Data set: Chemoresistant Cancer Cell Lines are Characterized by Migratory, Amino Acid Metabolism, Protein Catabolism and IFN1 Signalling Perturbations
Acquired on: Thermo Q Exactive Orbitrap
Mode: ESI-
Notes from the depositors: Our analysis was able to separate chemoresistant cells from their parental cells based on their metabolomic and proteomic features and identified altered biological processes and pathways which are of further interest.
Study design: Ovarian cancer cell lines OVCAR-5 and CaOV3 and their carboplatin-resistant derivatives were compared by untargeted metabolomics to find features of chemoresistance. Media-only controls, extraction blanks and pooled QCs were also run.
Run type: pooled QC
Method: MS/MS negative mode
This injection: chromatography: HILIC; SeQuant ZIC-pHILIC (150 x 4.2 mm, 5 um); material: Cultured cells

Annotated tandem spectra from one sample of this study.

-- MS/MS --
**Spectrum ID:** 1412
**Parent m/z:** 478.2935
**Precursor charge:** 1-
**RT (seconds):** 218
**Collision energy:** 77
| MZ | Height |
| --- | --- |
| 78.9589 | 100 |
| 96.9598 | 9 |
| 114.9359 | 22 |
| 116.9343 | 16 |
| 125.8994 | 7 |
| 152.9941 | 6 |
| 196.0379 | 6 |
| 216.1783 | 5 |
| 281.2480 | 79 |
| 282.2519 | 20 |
Fragment formulas: 281.2480 C18H33O2-, 196.0379 C5H11NO5P-, 78.9589 O3P-. Level 3: LPE 18:1 | C23H46NO7P | [M-H]-. Double-bond position and branching are not determined.

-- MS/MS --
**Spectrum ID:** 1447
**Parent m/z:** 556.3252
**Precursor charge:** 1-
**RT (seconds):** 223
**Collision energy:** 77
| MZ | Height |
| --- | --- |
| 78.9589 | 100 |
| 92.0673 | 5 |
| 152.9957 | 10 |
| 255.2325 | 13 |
Assigned ions: 255.2325 C16H31O2-, 152.9957 C3H6O5P-, 78.9589 O3P-. Level 4: C25H51NO10P-.

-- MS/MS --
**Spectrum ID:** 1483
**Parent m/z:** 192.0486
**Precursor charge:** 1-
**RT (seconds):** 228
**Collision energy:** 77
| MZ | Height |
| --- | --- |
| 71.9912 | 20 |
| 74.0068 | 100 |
Peaks explained: 74.0068 C2H4NS-, 71.9912 C2H2NS-. Composition C10H10NOS-; not identified further. Likely class: Benzene and substituted derivatives.

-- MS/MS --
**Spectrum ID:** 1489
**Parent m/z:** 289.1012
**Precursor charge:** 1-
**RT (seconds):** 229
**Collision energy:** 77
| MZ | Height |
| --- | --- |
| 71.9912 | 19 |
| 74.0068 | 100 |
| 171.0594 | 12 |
Fragments: 171.0594 C7H11N2OS-, 74.0068 C2H4NS-, 71.9912 C2H2NS-. Likely formula C15H18N2O2S ([M-H]-, ion C15H17N2O2S-).
Candidates for C15H18N2O2S [M-H]-, with the chance of each: CC1(C)CN2C(=O)C(NC(=O)Cc3ccccc3)C2S1 (in silico): 0.20; none of these: 0.80

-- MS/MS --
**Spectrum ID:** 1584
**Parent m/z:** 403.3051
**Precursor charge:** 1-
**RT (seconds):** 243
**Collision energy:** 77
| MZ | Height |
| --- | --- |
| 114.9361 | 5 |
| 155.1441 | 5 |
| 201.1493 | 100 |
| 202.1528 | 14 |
Assigned ions: 201.1493 C11H21O3-, 155.1441 C10H19O-. Composition C22H43O6-; not identified further.
